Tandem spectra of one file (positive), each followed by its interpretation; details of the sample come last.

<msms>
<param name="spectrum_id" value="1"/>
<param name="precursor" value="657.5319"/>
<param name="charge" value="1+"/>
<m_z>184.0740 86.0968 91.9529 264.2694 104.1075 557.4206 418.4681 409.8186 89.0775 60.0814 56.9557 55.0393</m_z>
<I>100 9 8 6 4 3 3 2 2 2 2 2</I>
<assignment>"C5H15NO4P+" "C5H12N+" "" "C18H34N+" "C5H14NO+" "" "" "" "" "" "" ""</assignment>
</msms>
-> Ion C37H74N2O5P+, likely [M+H-H2O]+ of C37H75N2O6P; structure open. It comes off at 414 s. Collision energy 27.5.

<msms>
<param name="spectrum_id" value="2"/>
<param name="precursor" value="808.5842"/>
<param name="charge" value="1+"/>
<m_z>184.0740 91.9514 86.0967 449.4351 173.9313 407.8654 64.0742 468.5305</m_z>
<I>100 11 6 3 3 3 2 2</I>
<assignment>"C5H15NO4P+" "" "C5H12N+" "" "" "" "" ""</assignment>
</msms>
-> [M+H]+ of PC 38:5, C46H82NO8P (rule-based lipid annotation). Only the total of carbons and double bonds is known. It comes off at 417 s. Collision energy 27.5.

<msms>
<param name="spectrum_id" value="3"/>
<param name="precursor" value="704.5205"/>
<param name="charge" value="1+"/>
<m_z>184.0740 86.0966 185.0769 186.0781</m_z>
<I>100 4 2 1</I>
<assignment>"C5H15NO4P+" "" "" ""</assignment>
</msms>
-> Lipid PC 30:1 (C38H74NO8P, [M+H]+); chains and positions are not fixed. It comes off at 423 s. Collision energy 27.5.

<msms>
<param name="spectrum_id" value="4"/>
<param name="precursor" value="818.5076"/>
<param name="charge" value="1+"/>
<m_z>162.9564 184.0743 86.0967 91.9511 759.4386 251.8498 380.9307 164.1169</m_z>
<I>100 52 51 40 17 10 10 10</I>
<assignment>"C2H5KO4P+" "" "C5H12N+" "" "C41H69KO8P+ (loss of C3H9N)" "" "" ""</assignment>
</msms>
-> Lipid PC 36:5 (C44H78NO8P, [M+K]+); chains and positions are not fixed. Another ion of the same compound would help confirm this. It comes off at 443 s. Collision energy 27.5.

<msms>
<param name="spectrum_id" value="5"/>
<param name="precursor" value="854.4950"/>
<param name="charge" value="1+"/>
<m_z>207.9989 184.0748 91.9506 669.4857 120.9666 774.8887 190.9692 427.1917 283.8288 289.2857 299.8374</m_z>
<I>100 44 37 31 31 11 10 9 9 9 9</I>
<assignment>"C3H8NNaO6P+" "" "" "" "" "" "" "" "" "" ""</assignment>
</msms>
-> Ion C46H74NNaO10P+, likely [M+Na]+ of C46H74NO10P; structure open. It comes off at 408 s. Collision energy 27.5.

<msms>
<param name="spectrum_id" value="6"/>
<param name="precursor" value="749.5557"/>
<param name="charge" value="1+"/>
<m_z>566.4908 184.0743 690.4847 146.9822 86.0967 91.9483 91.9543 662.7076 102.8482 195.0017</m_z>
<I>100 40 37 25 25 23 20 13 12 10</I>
<assignment>"" "" "C38H70NNaO6P+ (loss of C3H9N)" "C2H5NaO4P+" "C5H12N+" "" "" "" "" ""</assignment>
</msms>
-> Ion C41H79N2NaO6P+, likely [M+Na]+ of C41H79N2O6P; structure open. Likely class: Sphingolipids. It comes off at 450 s. Collision energy 27.5.

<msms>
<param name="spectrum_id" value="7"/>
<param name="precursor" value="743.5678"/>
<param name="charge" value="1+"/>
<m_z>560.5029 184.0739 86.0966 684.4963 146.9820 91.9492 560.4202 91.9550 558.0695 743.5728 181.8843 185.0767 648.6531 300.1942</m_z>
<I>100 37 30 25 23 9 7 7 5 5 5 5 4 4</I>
<assignment>"" "" "C5H12N+" "C36H72NNaO7P+ (loss of C3H9N)" "" "" "" "" "" "C39H81N2NaO7P+ (precursor)" "" "" "" ""</assignment>
</msms>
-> Lipid SM 34:0;O3 (C39H81N2O7P, [M+Na]+); chains and positions are not fixed. It comes off at 463 s. Collision energy 27.5.

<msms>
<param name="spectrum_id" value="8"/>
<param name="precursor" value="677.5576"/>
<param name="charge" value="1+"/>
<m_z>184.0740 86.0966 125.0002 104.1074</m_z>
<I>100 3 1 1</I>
<assignment>"C5H15NO4P+" "" "" ""</assignment>
</msms>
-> Ion C37H78N2O6P+, likely [M+H]+ of C37H77N2O6P; structure open. It comes off at 446 s. Collision energy 27.5.

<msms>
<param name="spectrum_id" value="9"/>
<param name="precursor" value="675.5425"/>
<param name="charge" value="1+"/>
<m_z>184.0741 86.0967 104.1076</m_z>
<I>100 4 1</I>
<assignment>"C5H15NO4P+" "" ""</assignment>
</msms>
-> Ion C37H76N2O6P+, likely [M+H]+ of C37H75N2O6P; structure open. It comes off at 425 s. Collision energy 27.5.

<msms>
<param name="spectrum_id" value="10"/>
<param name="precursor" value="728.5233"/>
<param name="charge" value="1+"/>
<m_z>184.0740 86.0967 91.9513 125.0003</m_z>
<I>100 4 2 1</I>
<assignment>"C5H15NO4P+" "" "" ""</assignment>
</msms>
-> Lipid PC 32:3 (C40H74NO8P, [M+H]+); chains and positions are not fixed. It comes off at 407 s. Collision energy 27.5.

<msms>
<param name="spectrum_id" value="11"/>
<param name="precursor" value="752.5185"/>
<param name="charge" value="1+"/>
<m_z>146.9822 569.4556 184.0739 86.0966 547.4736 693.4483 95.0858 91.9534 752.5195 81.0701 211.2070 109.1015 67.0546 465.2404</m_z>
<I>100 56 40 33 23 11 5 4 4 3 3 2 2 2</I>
<assignment>"C2H5NaO4P+" "" "" "C5H12N+" "" "C37H67NaO8P+ (loss of C3H9N)" "C7H11+" "" "C40H76NNaO8P+ (precursor)" "" "" "" "" ""</assignment>
</msms>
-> Composition C40H76NNaO8P+; not identified further. It comes off at 462 s. Collision energy 27.5.

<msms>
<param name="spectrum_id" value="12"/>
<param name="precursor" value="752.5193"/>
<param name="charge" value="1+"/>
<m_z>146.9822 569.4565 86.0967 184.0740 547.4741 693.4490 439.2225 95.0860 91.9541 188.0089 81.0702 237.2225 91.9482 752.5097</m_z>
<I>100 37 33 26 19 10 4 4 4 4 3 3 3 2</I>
<assignment>"C2H5NaO4P+" "" "C5H12N+" "" "" "C37H67NaO8P+ (loss of C3H9N)" "C21H37NaO6P+" "" "" "" "" "" "" ""</assignment>
</msms>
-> Composition C40H76NNaO8P+; not identified further. It comes off at 437 s. Collision energy 27.5.

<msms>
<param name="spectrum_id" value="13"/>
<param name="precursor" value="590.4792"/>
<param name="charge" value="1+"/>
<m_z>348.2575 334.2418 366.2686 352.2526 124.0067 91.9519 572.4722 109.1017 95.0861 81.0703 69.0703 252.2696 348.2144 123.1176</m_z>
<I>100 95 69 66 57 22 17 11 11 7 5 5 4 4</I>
<assignment>"C18H38NO3S+" "C17H36NO3S+" "C18H40NO4S+" "C17H38NO4S+" "C2H6NO3S+" "" "C33H66NO4S+ (loss of H2O)" "C8H13+" "C7H11+" "C6H9+" "" "" "" "C9H15+"</assignment>
</msms>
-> [M+H]+ of C33H67NO5S; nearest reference CCCCCCCCCCCCCCCC(O)C(CS(=O)(=O)O)NC(=O)CCCCCCCCCCCCCC, or a close isomer. The spectrum does not place double bonds or branches. It comes off at 447 s. Collision energy 27.5.

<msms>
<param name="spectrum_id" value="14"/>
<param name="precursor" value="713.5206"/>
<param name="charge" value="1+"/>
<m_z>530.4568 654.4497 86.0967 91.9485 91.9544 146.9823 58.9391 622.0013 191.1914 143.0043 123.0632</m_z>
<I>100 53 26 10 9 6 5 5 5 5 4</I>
<assignment>"" "C34H66NNaO7P+ (loss of C3H9N)" "C5H12N+" "" "" "C2H5NaO4P+" "" "" "" "" ""</assignment>
</msms>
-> Lipid SM 32:1;O3 (C37H75N2O7P, [M+Na]+); chains and positions are not fixed. It comes off at 385 s. Collision energy 27.5.

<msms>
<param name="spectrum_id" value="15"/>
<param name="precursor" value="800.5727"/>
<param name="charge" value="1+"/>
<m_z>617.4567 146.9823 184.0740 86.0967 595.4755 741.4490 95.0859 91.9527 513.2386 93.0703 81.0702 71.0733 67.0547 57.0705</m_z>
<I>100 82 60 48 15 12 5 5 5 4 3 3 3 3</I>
<assignment>"C34H66O7P+" "" "C5H15NO4P+" "C5H12N+" "" "" "C7H11+" "" "" "" "" "" "" ""</assignment>
</msms>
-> Composition C44H83NO9P+; not identified further. It comes off at 415 s. Collision energy 27.5.

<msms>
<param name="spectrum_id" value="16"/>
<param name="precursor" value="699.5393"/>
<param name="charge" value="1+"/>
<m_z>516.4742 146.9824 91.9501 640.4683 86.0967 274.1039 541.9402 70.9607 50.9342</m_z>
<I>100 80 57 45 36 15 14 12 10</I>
<assignment>"" "C2H5NaO4P+" "" "C34H68NNaO6P+ (loss of C3H9N)" "C5H12N+" "" "" "" ""</assignment>
</msms>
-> Lipid SM 32:0;O2 (C37H77N2O6P, [M+Na]+); chains and positions are not fixed. It comes off at 456 s. Collision energy 27.5.

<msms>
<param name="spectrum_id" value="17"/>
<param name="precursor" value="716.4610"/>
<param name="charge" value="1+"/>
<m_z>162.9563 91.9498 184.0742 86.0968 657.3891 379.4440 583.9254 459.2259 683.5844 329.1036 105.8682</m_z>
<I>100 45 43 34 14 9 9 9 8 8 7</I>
<assignment>"C2H5KO4P+" "" "" "C5H12N+" "C33H63KO8P+ (loss of C3H9N)" "" "" "C21H41KO6P+" "" "" ""</assignment>
</msms>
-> Lipid PC 28:0 (C36H72NO8P, [M+K]+); chains and positions are not fixed. Another ion of the same compound would help confirm this. It comes off at 423 s. Collision energy 27.5.

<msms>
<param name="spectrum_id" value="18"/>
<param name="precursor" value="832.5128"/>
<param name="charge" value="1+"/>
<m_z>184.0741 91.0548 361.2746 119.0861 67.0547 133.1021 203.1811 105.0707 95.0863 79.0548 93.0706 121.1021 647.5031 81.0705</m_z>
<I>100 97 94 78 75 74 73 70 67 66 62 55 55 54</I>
<assignment>"" "C7H7+" "C23H37O3+" "C9H11+" "C5H7+" "C10H13+" "C15H23+" "C8H9+" "C7H11+" "C6H7+" "C7H9+" "C9H13+" "" "C6H9+"</assignment>
</msms>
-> Fragments are those of a phosphatidylserine. Mass fits PS 40:8, C46H74NO10P, as [M+H]+. It comes off at 407 s. Collision energy 27.5.

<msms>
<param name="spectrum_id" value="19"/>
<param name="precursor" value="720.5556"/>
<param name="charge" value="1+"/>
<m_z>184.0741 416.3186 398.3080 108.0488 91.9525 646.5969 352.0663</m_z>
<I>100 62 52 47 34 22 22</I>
<assignment>"C5H15NO4P+" "" "" "" "" "" ""</assignment>
</msms>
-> Lipid: PC 31:0 (C39H78NO8P, [M+H]+). It comes off at 420 s. Collision energy 27.5.

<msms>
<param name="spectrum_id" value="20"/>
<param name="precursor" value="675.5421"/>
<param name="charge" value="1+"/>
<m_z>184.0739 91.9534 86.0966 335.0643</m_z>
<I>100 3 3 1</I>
<assignment>"C5H15NO4P+" "" "" ""</assignment>
</msms>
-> Ion C37H76N2O6P+, likely [M+H]+ of C37H75N2O6P; structure open. It comes off at 449 s. Collision energy 27.5.

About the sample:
Sample origin: Mus musculus
MS platform: Thermo Q Exactive Orbitrap
Study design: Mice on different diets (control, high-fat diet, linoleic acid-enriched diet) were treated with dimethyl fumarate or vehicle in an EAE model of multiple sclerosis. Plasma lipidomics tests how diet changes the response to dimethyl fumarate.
Medium: linoleic acid-enriched diet
Material: blood plasma
Treatment: dimethyl fumarate
Sample metadata: diet: LA; chromatography: Reversed phase; Thermo Acclaim C30 (150 x 2.1mm,3um)
Study: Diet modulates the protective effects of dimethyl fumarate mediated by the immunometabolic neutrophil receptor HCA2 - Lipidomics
